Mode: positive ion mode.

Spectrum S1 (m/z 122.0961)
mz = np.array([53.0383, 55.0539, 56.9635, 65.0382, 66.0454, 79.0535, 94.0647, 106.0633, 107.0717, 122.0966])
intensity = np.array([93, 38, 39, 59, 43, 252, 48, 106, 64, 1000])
label = ["C4H5+ (loss of C4H7N)", "C4H7+ (loss of C4H5N)", "", "C5H5+ (loss of C3H7N)", "", "C6H7+ (loss of C2H5N)", "C6H8N+ (loss of C2H4)", "", "C7H9N+•", "precursor"]
Call: Likely formula C8H11N ([M+H]+, ion C8H12N+). Retention 444 s.
Chance of each structure for C8H11N [M+H]+: 2,4,6-Trimethylpyridine, Cc1cc(C)nc(C)c1, p=0.30; 2,3,6-trimethylpyridine, Cc1ccc(C)c(C)n1, p=0.06; something else, p=0.64

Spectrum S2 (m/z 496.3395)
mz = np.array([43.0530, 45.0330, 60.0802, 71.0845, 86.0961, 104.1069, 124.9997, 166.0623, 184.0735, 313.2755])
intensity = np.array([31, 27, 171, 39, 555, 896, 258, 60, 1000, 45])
label = ["", "", "C3H10N+", "", "C5H12N+", "C5H14NO+", "C2H6O4P+", "C5H13NO3P+", "C5H15NO4P+", ""]
Call: lysophosphatidylcholine; LPC 16:0; C24H50NO7P; [M+H]+. Retention 639 s.

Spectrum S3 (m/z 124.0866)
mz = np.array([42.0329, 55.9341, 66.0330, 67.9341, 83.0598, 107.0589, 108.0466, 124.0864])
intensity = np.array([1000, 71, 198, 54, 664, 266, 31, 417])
label = ["C2H4N+ (loss of C4H6N2)", "", "C4H4N+ (loss of C2H6N2)", "", "C4H7N2+ (loss of C2H3N)", "", "", "precursor"]
Call: Ion formula C6H10N3+; adduct and structure open. Retention 363 s.

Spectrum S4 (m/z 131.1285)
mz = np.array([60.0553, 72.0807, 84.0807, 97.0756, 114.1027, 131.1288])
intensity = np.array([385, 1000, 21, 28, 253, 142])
label = ["", "C4H10N+ (loss of CH5N3)", "", "", "C5H12N3+ (loss of NH3)", "precursor"]
Call: Best structure, with high confidence: Agmatine, N=C(N)NCCCCN (C5H14N4, [M+H]+). Retention 84 s.
Chance of each structure for C5H14N4 [M+H]+: Agmatine, N=C(N)NCCCCN, p=0.95; something else, p=0.05

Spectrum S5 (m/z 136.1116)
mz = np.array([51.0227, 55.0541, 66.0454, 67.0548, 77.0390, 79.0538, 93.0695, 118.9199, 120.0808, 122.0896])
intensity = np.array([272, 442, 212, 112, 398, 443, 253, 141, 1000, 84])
label = ["C4H3+ (loss of C5H11N)", "C4H7+ (loss of C5H7N)", "", "C5H7+ (loss of C4H7N)", "C6H5+ (loss of C3H9N)", "C6H7+ (loss of C3H7N)", "C7H9+ (loss of C2H5N)", "", "C8H10N+ (loss of CH4)", ""]
Call: Ion formula C9H14N+; adduct and structure open. Retention 824 s.

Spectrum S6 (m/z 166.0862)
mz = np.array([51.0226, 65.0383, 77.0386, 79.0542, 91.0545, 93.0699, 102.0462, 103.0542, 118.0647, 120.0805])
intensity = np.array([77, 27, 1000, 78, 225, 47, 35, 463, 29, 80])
label = ["C4H3+", "C5H5+", "C6H5+ phenyl", "C6H7+ (loss of C3H5NO2)", "C7H7+ benzyl/tropylium", "C7H9+ (loss of C2H3NO2)", "", "C8H7+ (loss of CH5NO2)", "C8H8N+ (loss of CH4O2)", "C8H10N+ phenylalanine immonium"]
Call: C9H11NO2, seen as [M+H]+. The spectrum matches Phenylalanine, NC(Cc1ccccc1)C(=O)O (MSI level 2). No standard was run, so an isomer is possible. Retention 138 s.

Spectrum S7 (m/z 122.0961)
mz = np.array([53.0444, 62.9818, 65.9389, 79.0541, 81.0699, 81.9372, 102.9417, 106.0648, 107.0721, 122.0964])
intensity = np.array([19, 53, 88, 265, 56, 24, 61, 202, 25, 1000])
label = ["", "", "", "C6H7+ (loss of C2H5N)", "C6H9+ (loss of C2H3N)", "", "", "C7H8N+ (loss of CH4)", "", "precursor"]
Call: Likely formula C8H11N ([M+H]+, ion C8H12N+). Class: Benzene and substituted derivatives. Retention 504 s.
Chance of each structure for C8H11N [M+H]+: 3,5-Xylidine, Cc1cc(C)cc(N)c1, p=0.30; 2,4,6-Trimethylpyridine, Cc1cc(C)nc(C)c1, p=0.14; 2,5-Xylidine, Cc1ccc(C)c(N)c1, p=0.09; something else, p=0.47

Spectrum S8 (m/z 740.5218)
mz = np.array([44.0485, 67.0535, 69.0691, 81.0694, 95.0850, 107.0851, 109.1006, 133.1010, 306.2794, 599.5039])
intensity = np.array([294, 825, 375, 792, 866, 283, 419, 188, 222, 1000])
label = ["C2H6N+", "C5H7+", "C5H9+", "C6H9+", "C7H11+", "C8H11+", "C8H13+", "C10H13+", "C20H36NO+", "C39H67O4+"]
Call: Fragments are those of a phosphatidylethanolamine. Mass fits PE 36:4, C41H74NO8P, as [M+H]+. Sum composition; the individual chains are not resolved. Retention 892 s.

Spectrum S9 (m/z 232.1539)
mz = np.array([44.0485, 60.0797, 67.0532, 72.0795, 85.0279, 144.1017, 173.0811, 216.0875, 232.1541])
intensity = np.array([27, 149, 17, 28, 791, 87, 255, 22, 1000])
label = ["", "C3H10N+", "", "", "C4H5O2+", "C7H14NO2+ (loss of C4H8O2)", "C8H13O4+ (loss of C3H9N)", "", "precursor"]
Call: Lipid: CAR 4:0 (C11H21NO4, [M+H]+). Retention 165 s.

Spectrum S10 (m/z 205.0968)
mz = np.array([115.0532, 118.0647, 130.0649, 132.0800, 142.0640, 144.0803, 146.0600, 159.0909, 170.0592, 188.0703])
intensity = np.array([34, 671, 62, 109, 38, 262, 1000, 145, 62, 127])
label = ["C9H7+ (loss of C2H6N2O2)", "C8H8N+ (loss of C3H5NO2)", "C9H8N+ indolylmethyl (quinolinium)", "C9H10N+ (loss of C2H3NO2)", "C10H8N+ (loss of CH5NO2)", "C10H10N+ (loss of CH3NO2)", "C9H8NO+ (loss of C2H5NO)", "C10H11N2+ tryptophan immonium", "C11H8NO+ (loss of H2O + NH3)", "C11H10NO2+ (loss of NH3)"]
Call: Tryptophan, C11H12N2O2, [M+H]+, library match (level 2). SMILES NC(Cc1c[nH]c2ccccc12)C(=O)O Stereochemistry is not determined. Retention 173 s.

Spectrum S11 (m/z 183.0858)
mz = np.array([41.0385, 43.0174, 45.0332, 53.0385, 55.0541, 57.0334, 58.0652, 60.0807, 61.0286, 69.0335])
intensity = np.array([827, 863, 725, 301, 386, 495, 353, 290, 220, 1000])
label = ["C3H5+", "C2H3O+", "C2H5O+", "C4H5+", "C4H7+", "C3H5O+", "", "", "C2H5O2+", "C4H5O+"]
Call: Formula C6H14O6, ion [M+H]+. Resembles Mannitol (OCC(O)C(O)C(O)C(O)CO) but not peak for peak; possibly an isomer. Retention 95 s.

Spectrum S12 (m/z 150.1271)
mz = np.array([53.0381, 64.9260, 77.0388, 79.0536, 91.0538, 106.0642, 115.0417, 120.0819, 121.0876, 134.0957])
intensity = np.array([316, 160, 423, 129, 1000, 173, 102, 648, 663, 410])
label = ["C4H5+ (loss of C6H11N)", "", "C6H5+ (loss of C4H11N)", "C6H7+ (loss of C4H9N)", "C7H7+ (loss of C3H9N)", "C7H8N+ (loss of C3H8)", "", "", "C8H11N+•", "C9H12N+ (loss of CH4)"]
Call: Ion formula C10H16N+; adduct and structure open. Retention 959 s.

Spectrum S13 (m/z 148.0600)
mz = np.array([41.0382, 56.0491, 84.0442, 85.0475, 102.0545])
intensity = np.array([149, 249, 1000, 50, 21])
label = ["C3H5+", "C3H6N+ (loss of C2H4O4)", "C4H6NO+ (loss of CH2O2 + H2O)", "", "C4H8NO2+ (loss of CH2O2)"]
Call: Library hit: glutamic acid; C5H9NO4; [M+H]+; NC(CCC(=O)O)C(=O)O. No standard was run, so an isomer is possible. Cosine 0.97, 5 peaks. Retention 92 s.

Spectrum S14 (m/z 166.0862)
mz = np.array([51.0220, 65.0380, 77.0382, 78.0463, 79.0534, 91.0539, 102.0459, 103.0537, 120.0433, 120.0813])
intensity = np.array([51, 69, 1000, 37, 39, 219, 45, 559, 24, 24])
label = ["C4H3+", "C5H5+", "C6H5+ phenyl", "", "C6H7+ (loss of C3H5NO2)", "C7H7+ benzyl/tropylium", "", "C8H7+ (loss of CH5NO2)", "", "C8H10N+ phenylalanine immonium"]
Call: Putatively Phenylalanine (C9H11NO2, [M+H]+): NC(Cc1ccccc1)C(=O)O. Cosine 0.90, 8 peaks. Retention 107 s.

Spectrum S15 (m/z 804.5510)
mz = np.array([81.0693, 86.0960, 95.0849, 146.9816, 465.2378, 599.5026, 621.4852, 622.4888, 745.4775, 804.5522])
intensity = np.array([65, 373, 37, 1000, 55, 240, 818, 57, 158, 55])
label = ["C6H9+", "C5H12N+", "", "C2H5NaO4P+", "", "", "", "", "C41H71NaO8P+ (loss of C3H9N)", "precursor"]
Call: Likely formula C44H80NO8P ([M+Na]+, ion C44H80NNaO8P+). Retention 893 s.

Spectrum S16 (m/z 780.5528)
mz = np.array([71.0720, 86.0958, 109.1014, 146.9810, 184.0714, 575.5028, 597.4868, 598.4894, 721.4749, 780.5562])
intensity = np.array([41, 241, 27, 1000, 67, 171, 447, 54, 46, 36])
label = ["", "C5H12N+", "", "C2H5NaO4P+", "", "", "", "", "C39H71NaO8P+ (loss of C3H9N)", "precursor"]
Call: Likely formula C42H80NO8P ([M+Na]+, ion C42H80NNaO8P+). Class: Glycerophospholipids. Retention 912 s.

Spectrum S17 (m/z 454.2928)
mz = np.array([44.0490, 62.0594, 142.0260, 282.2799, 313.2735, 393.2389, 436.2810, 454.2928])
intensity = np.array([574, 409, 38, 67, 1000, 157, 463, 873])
label = ["C2H6N+", "C2H8NO+", "", "C18H36NO+", "C19H37O3+", "C19H38O6P+ (loss of C2H7NO)", "C21H43NO6P+ (loss of H2O)", "precursor"]
Call: LPE 16:0, C21H44NO7P, [M+H]+; lysophosphatidylethanolamine by its class-specific fragments. The spectrum gives chain length, not branching or attachment site. Retention 637 s.

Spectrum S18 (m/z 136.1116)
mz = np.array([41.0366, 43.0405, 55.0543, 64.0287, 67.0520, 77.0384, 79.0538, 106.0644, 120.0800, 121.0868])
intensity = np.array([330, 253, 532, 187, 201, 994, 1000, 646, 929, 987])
label = ["", "", "C4H7+ (loss of C5H7N)", "", "", "C6H5+ (loss of C3H9N)", "C6H7+ (loss of C3H7N)", "C7H8N+ (loss of C2H6)", "C8H10N+ (loss of CH4)", ""]
Call: Ion formula C9H14N+; adduct and structure open. Retention 855 s.

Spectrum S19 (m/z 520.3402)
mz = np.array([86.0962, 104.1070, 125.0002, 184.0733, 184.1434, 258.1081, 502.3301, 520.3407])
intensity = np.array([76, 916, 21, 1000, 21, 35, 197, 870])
label = ["C5H12N+", "C5H14NO+", "", "C5H15NO4P+", "", "", "C26H49NO6P+ (loss of H2O)", "precursor"]
Call: LPC 18:2, C26H50NO7P, [M+H]+; lysophosphatidylcholine by its class-specific fragments. Retention 629 s.

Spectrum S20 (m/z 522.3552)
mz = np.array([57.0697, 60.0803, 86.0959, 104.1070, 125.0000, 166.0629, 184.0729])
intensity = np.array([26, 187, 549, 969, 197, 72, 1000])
label = ["", "C3H10N+", "C5H12N+", "C5H14NO+", "C2H6O4P+", "C5H13NO3P+", "C5H15NO4P+"]
Call: Fragments are those of a lysophosphatidylcholine. Mass fits LPC 18:1, C26H52NO7P, as [M+H]+. Double-bond position and branching are not determined. Retention 661 s.

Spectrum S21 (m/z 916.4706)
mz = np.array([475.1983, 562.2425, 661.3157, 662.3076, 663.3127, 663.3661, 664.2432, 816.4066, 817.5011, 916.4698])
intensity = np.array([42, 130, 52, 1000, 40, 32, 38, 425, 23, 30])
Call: No confident match or formula. Retention 1011 s.

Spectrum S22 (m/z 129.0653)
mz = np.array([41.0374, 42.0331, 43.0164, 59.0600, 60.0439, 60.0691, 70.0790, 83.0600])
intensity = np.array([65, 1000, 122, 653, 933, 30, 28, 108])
label = ["", "C2H4N+ (loss of C3H5NO2)", "", "C2H7N2+ (loss of C3H2O2)", "C2H6NO+ (loss of C3H3NO)", "", "", "C4H7N2+ (loss of CH2O2)"]
Call: Ion formula C5H9N2O2+; adduct and structure open. Retention 1104 s.

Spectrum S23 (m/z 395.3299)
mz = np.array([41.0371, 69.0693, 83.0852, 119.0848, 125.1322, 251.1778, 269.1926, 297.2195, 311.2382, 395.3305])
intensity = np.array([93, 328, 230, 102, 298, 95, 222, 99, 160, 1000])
label = ["", "C5H9+", "C6H11+", "C9H11+", "C9H17+", "C19H23+", "", "C21H29O+ (loss of C7H14)", "", "precursor"]
Call: Ion formula C28H43O+; adduct and structure open. Retention 840 s.
Chance of each structure: Cerevisterol, CC(C)C(C)C=CC(C)C1CCC2C3=CC(O)C4(O)CC(O)CCC4(C)C3CCC21C as [M+H-2H2O]+, p=0.30; dehydroergosterol, CC(C)C(C)C=CC(C)C1CCC2C3=CC=C4CC(O)CCC4(C)C3=CCC21C as [M+H]+, p=0.25; 24-methylcholesta-5,7,14,22-tetraen-3beta-ol, CC(C)C(C)C=CC(C)C1CC=C2C3=CC=C4CC(O)CCC4(C)C3CCC21C as [M+H]+, p=0.17; CC(C)C(C)C=CC(C)C1CCC2C3=CC=C4CC(O)CCC4(C)C3C=CC21C as [M+H]+, p=0.04; something else, p=0.24

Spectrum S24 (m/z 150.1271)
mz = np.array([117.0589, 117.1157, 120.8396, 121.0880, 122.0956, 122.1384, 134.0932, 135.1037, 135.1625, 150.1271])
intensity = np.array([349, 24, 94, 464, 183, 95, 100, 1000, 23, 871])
label = ["", "", "", "C8H11N+•", "C8H12N+ (loss of C2H4)", "", "", "C9H13N+•", "", "precursor"]
Call: Ion formula C10H16N+; adduct and structure open. Retention 1031 s.

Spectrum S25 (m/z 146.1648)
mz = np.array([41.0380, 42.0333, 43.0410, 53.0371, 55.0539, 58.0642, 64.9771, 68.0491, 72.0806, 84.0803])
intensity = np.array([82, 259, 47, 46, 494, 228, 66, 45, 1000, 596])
label = ["C3H5+", "C2H4N+", "", "", "C4H7+ (loss of C3H13N3)", "C3H8N+ (loss of C4H12N2)", "", "", "C4H10N+ (loss of C3H10N2)", ""]
Call: spermidine, C7H19N3, [M+H]+, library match (level 2). SMILES NCCCCNCCCN. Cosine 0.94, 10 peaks. Retention 77 s.

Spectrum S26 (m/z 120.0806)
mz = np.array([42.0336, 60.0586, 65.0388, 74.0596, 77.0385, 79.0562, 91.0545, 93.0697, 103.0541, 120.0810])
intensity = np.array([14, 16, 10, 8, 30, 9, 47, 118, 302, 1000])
label = ["C2H4N+ (loss of C6H6)", "", "", "", "C6H5+ (loss of C2H5N)", "", "C7H7+ (loss of CH3N)", "C7H9+ (loss of HCN)", "C8H7+ (loss of NH3)", "precursor"]
Call: Ion formula C8H10N+; adduct and structure open. Retention 134 s.

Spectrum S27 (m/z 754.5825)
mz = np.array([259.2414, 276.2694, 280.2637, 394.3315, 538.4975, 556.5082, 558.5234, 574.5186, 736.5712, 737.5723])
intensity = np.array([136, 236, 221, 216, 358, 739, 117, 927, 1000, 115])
label = ["C19H31+", "C19H34N+", "C18H34NO+", "C24H44NO3+", "", "C37H66NO2+", "C37H68NO2+", "C37H68NO3+", "C43H78NO8+ (loss of H2O)", ""]
Call: Lipid HexCer 37:3;O3 (C43H79NO9, [M+H]+); chains and positions are not fixed. Retention 896 s.

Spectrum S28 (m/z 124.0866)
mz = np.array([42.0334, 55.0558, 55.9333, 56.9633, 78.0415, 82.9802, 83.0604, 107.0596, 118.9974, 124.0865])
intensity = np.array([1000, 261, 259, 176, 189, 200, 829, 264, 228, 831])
label = ["C2H4N+ (loss of C4H6N2)", "", "", "", "", "", "C4H7N2+ (loss of C2H3N)", "C6H7N2+ (loss of NH3)", "", "precursor"]
Call: Ion formula C6H10N3+; adduct and structure open. Retention 275 s.

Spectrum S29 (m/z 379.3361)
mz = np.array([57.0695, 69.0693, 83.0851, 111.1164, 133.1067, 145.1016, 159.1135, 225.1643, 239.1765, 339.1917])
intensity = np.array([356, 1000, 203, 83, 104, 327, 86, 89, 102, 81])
label = ["C4H9+", "C5H9+", "C6H11+", "C8H15+", "", "C11H13+", "", "C17H21+", "", ""]
Call: Ion formula C28H43+; adduct and structure open. Retention 732 s.
Chance of each structure: Ergosterol, CC(C)C(C)C=CC(C)C1CCC2C3=CC=C4CC(O)CCC4(C)C3CCC21C as [M+H-H2O]+, p=0.30; CC1=C(C=CC2=CCCC3(C)C2CCC3C(C)C=CC(C)C(C)C)CC(O)CC1 as [M+H-H2O]+, p=0.04; 5alpha-ergosta-7,22-diene-3beta,5-diol, CC(C)C(C)C=CC(C)C1CCC2C3=CCC4(O)CC(O)CCC4(C)C3CCC21C as [M+H-2H2O]+, p=0.04; CC(C)C(C)C=CC(C)C1CCC2C3C(O)C=C4CC(O)CCC4(C)C3CCC12C as [M+H-2H2O]+, p=0.04; something else, p=0.58

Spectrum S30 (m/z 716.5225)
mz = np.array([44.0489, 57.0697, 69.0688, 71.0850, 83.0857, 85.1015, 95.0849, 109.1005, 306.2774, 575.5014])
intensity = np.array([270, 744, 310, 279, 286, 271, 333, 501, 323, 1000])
label = ["C2H6N+", "C4H9+", "C5H9+", "C5H11+", "C6H11+", "C6H13+", "C7H11+", "C8H13+", "C20H36NO+", "C37H67O4+"]
Call: PE 34:2, C39H74NO8P, [M+H]+; phosphatidylethanolamine by its class-specific fragments. Sum composition; the individual chains are not resolved. Retention 913 s.

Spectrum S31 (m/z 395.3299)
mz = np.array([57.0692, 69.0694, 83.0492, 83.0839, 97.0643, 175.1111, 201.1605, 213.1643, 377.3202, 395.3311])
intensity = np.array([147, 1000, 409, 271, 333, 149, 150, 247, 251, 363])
label = ["C4H9+", "C5H9+", "C5H7O+", "", "C6H9O+", "C12H15O+", "", "C16H21+", "C28H41+ (loss of H2O)", "precursor"]
Call: Ion formula probably C28H43O+. Retention 919 s.

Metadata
Organism: Aspergillus section Flavi
Instrument: Agilent Quadrupole Time-of-Flight LC/MS
Preparation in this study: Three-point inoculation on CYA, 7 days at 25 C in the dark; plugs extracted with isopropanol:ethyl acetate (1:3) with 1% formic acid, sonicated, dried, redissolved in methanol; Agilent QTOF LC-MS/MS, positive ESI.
Sample metadata: time: 7 days; extract: isopropanol:ethyl acetate (1:3) with 1% formic acid; material: agar culture plugs; medium: Czapek yeast agar (CYA)
Data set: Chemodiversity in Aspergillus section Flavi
